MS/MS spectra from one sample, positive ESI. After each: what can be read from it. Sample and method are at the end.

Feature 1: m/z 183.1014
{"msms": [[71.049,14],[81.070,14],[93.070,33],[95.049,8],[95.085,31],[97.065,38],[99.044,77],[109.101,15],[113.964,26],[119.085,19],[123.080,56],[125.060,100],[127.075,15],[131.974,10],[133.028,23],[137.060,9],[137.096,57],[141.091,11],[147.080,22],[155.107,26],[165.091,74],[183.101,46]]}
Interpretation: The ion is C10H15O3+. tR 81 s.
Assigned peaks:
  183.101 C10H15O3+ (precursor)
  165.091 C10H13O2+ loss of H2O
  155.107 C9H15O2+ loss of CO
  147.080 C10H11O+ loss of 2 H2O
  141.091 C8H13O2+ loss of C2H2O
  137.096 C9H13O+ loss of CH2O2
  137.060 C8H9O2+ loss of C2H6O
  127.075 C7H11O2+ loss of C3H4O
  125.060 C7H9O2+ loss of C3H6O
  123.080 C8H11O+ loss of C2H4O2
  119.085 C9H11+ loss of CH2O2 + H2O
  109.101 C8H13+ loss of C2H2O3
  99.044 C5H7O2+ loss of C5H8O
  97.065 C6H9O+ loss of C4H6O2
  95.085 C7H11+ loss of C3H4O3
  95.049 C6H7O+ loss of C4H8O2
  93.070 C7H9+ loss of C3H6O3
  81.070 C6H9+
  71.049 C4H7O+

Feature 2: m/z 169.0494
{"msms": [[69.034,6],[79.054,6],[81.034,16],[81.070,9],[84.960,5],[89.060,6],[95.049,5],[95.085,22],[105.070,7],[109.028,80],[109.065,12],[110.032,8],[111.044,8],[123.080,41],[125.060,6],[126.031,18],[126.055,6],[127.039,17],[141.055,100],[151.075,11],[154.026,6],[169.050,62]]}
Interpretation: Ion C8H9O4+, likely [M+H]+ of C8H8O4; structure open. tR 80 s.
Assigned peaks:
  169.050 C8H9O4+ (precursor)
  141.055 C7H9O3+ loss of CO
  127.039 C6H7O3+ loss of C2H2O
  126.031 C6H6O3+•
  125.060 C7H9O2+ loss of CO2
  111.044 C6H7O2+ loss of C2H2O2
  109.028 C6H5O2+ loss of C2H4O2
  95.049 C6H7O+ loss of C2H2O3
  81.070 C6H9+ loss of C2O4
  81.034 C5H5O+ loss of C3H4O3
  79.054 C6H7+ loss of C2H2O4
  69.034 C4H5O+
Structure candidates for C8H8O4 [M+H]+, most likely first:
  2,6-Dimethoxyquinone, COC1=CC(=O)C=C(OC)C1=O, p=0.18
  2,5-Dimethoxy-1,4-benzoquinone, COC1=CC(=O)C(OC)=CC1=O, p=0.14
  4,5-dimethoxycyclohexa-3,5-diene-1,2-dione, COC1=CC(=O)C(=O)C=C1OC, p=0.05
  3,5-dimethoxycyclohexa-3,5-diene-1,2-dione, COC1=CC(=O)C(=O)C(OC)=C1, p=0.04
  not listed, p=0.59

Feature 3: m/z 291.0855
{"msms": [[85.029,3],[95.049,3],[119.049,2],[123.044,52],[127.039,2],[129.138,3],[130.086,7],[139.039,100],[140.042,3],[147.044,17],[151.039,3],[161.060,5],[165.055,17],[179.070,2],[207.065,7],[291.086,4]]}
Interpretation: Putatively epicatechin (C15H14O6, [M+H]+): Oc1cc(O)c2c(c1)OC(c1ccc(O)c(O)c1)C(O)C2 The spectrum does not separate it from 3`,4,4`,5,7-Pentahydroxyflavan (Oc1cc(O)c2c(c1)OC(c1ccc(O)c(O)c1)CC2O). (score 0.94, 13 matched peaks). tR 75 s.
Assigned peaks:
  291.086 C15H15O6+ (precursor)
  207.065 C11H11O4+ loss of C4H4O2
  179.070 C10H11O3+
  165.055 C9H9O3+
  161.060 C10H9O2+
  151.039 C8H7O3+
  147.044 C9H7O2+
  139.039 C7H7O3+
  127.039 C6H7O3+
  123.044 C7H7O2+
  119.049 C8H7O+
  95.049 C6H7O+

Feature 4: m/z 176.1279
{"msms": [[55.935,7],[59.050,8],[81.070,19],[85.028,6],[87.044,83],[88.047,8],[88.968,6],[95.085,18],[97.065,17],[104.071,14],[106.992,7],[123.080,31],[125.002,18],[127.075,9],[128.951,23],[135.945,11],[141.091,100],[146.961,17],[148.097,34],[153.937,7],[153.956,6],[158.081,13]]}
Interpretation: The ion is C8H18NO3+. tR 77 s.
Assigned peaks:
  141.091 C8H13O2+ loss of H2O + NH3
  127.075 C7H11O2+ loss of CH7NO
  123.080 C8H11O+ loss of 2 H2O + NH3
  97.065 C6H9O+ loss of C2H9NO2
  95.085 C7H11+ loss of CH7NO3
  87.044 C4H7O2+ loss of C4H11NO
  85.028 C4H5O2+ loss of C4H13NO
  81.070 C6H9+ loss of C2H9NO3
  59.050 C3H7O+

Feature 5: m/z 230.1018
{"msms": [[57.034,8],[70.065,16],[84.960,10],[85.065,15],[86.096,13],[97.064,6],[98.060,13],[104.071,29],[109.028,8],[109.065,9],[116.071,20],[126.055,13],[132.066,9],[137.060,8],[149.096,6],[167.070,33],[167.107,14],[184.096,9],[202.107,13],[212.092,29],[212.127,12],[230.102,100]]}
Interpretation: The ion is C10H16NO5+. tR 75 s.
Assigned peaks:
  230.102 C10H16NO5+ (precursor)
  212.092 C10H14NO4+ loss of H2O
  202.107 C9H16NO4+ loss of CO
  184.096 C9H14NO3+ loss of CH2O2
  167.070 C9H11O3+ loss of CH5NO2
  137.060 C8H9O2+ loss of C2H7NO3
  132.066 C5H10NO3+ loss of C5H6O2
  126.055 C6H8NO2+
  116.071 C5H10NO2+
  109.065 C7H9O+
  109.028 C6H5O2+
  104.071 C4H10NO2+
  98.060 C5H8NO+
  97.064 C6H9O+
  86.096 C5H12N+
  85.065 C5H9O+
  70.065 C4H8N+
  57.034 C3H5O+

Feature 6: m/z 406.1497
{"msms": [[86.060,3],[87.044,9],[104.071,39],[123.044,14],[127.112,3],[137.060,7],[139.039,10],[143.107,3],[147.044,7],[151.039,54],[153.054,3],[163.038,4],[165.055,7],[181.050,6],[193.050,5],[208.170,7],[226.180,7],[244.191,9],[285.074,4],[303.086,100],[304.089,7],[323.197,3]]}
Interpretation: Ion C20H24NO8+, likely [M+H]+ of C20H23NO8; structure open. tR 87 s.
Assigned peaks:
  303.086 C16H15O6+
  193.050 C10H9O4+
  181.050 C9H9O4+
  165.055 C9H9O3+
  151.039 C8H7O3+
  147.044 C9H7O2+
  139.039 C7H7O3+
  137.060 C8H9O2+
  123.044 C7H7O2+
  104.071 C4H10NO2+
  87.044 C4H7O2+
Structure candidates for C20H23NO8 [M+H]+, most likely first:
  O=C(O)CCCNCc1c(O)cc(O)c2c1OC(c1ccc(O)c(O)c1)C(O)C2 (in silico), p=0.20
  not listed, p=0.80

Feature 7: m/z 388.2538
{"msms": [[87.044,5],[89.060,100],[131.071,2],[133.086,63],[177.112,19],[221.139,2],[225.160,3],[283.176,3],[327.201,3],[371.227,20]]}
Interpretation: [M+NH4]+ of C16H34O9: Octaethylene glycol, OCCOCCOCCOCCOCCOCCOCCOCCO. tR 80 s.
Assigned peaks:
  371.227 C16H35O9+ loss of NH3
  177.112 C8H17O4+
  133.086 C6H13O3+
  89.060 C4H9O2+
  87.044 C4H7O2+
Structure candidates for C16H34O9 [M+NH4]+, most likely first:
  Octaethylene glycol, OCCOCCOCCOCCOCCOCCOCCOCCO, p=0.91
  not listed, p=0.09

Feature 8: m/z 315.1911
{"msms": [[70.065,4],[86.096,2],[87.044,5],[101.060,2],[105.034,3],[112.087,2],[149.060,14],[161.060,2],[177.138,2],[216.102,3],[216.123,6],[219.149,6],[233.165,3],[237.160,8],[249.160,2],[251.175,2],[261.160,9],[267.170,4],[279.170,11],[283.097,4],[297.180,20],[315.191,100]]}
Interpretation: The ion is C15H27N2O5+. tR 82 s.
Assigned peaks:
  315.191 C15H27N2O5+ (precursor)
  297.180 C15H25N2O4+ loss of H2O
  279.170 C15H23N2O3+ loss of 2 H2O
  267.170 C14H23N2O3+ loss of CH4O2
  261.160 C15H21N2O2+ loss of 3 H2O
  251.175 C14H23N2O2+ loss of CH2O2 + H2O
  249.160 C14H21N2O2+ loss of CH6O3
  237.160 C13H21N2O2+ loss of C2H6O3
  233.165 C14H21N2O+ loss of CH6O4
  219.149 C13H19N2O+ loss of C2H8O4
  216.123 C10H18NO4+ loss of C5H9NO
  216.102 C13H14NO2+ loss of C2H13NO3
  177.138 C11H17N2+
  161.060 C10H9O2+
  149.060 C9H9O2+
  105.034 C7H5O+
  101.060 C5H9O2+
  87.044 C4H7O2+
  86.096 C5H12N+
  70.065 C4H8N+

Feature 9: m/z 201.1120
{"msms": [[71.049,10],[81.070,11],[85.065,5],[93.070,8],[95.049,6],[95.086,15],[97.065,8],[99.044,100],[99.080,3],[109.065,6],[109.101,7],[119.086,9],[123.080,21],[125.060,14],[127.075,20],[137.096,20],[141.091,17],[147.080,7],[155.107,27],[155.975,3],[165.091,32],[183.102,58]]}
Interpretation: Ion C10H17O4+, likely [M+H]+ of C10H16O4; structure open. tR 83 s.
Assigned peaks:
  183.102 C10H15O3+ loss of H2O
  165.091 C10H13O2+ loss of 2 H2O
  155.107 C9H15O2+ loss of CH2O2
  147.080 C10H11O+ loss of 3 H2O
  141.091 C8H13O2+ loss of C2H4O2
  137.096 C9H13O+ loss of CH2O2 + H2O
  127.075 C7H11O2+ loss of C3H6O2
  125.060 C7H9O2+ loss of C3H8O2
  123.080 C8H11O+ loss of C2H6O3
  119.086 C9H11+ loss of CH6O4
  109.101 C8H13+ loss of C2H4O4
  109.065 C7H9O+ loss of C3H8O3
  99.044 C5H7O2+
  97.065 C6H9O+
  95.086 C7H11+
  95.049 C6H7O+
  93.070 C7H9+
  85.065 C5H9O+
  81.070 C6H9+
  71.049 C4H7O+
Structure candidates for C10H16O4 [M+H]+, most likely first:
  6,9-dioxo-decanoic acid, CC(=O)CCC(=O)CCCCC(=O)O, p=0.31
  not listed, p=0.69

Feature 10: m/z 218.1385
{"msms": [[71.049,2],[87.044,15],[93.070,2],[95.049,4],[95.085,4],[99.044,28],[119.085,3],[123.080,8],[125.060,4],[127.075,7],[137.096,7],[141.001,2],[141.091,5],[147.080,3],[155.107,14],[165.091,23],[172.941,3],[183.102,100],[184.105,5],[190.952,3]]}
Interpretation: The ion is C10H20NO4+. tR 77 s.
Assigned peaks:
  183.102 C10H15O3+ loss of H2O + NH3
  165.091 C10H13O2+ loss of 2 H2O + NH3
  155.107 C9H15O2+ loss of CH5NO2
  141.091 C8H13O2+ loss of C2H7NO2
  137.096 C9H13O+ loss of CH7NO3
  127.075 C7H11O2+ loss of C3H9NO2
  125.060 C7H9O2+ loss of C3H11NO2
  123.080 C8H11O+ loss of C2H9NO3
  99.044 C5H7O2+
  95.049 C6H7O+
  87.044 C4H7O2+

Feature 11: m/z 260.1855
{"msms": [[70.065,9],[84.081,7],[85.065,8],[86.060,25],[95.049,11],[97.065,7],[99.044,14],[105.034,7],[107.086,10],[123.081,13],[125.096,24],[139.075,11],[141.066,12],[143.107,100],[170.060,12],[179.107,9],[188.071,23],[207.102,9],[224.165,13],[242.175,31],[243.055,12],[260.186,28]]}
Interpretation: The ion is C13H26NO4+. tR 86 s.
Assigned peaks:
  260.186 C13H26NO4+ (precursor)
  242.175 C13H24NO3+ loss of H2O
  224.165 C13H22NO2+ loss of 2 H2O
  179.107 C11H15O2+ loss of C2H11NO2
  143.107 C8H15O2+
  139.075 C8H11O2+
  125.096 C8H13O+
  123.081 C8H11O+
  107.086 C8H11+
  105.034 C7H5O+
  99.044 C5H7O2+
  97.065 C6H9O+
  95.049 C6H7O+
  85.065 C5H9O+

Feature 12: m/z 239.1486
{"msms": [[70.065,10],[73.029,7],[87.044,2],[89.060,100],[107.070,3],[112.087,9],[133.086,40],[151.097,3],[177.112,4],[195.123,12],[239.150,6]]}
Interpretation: The ion is C10H23O6+. Likely class: Organooxygen compounds. May be an in-source fragment. tR 77 s.
Assigned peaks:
  239.150 C10H23O6+ (precursor)
  195.123 C8H19O5+ loss of C2H4O
  177.112 C8H17O4+ loss of C2H6O2
  133.086 C6H13O3+
  89.060 C4H9O2+
  73.029 C3H5O2+

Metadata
Source given for the study: environmental samples
Instrument: Q Exactive
Study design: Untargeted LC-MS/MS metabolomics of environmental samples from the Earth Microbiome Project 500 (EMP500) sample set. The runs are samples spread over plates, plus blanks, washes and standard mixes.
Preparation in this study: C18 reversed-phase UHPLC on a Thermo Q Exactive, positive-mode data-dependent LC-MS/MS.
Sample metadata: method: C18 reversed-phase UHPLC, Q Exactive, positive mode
Dataset: EMP 500 Metabolomics
Accession: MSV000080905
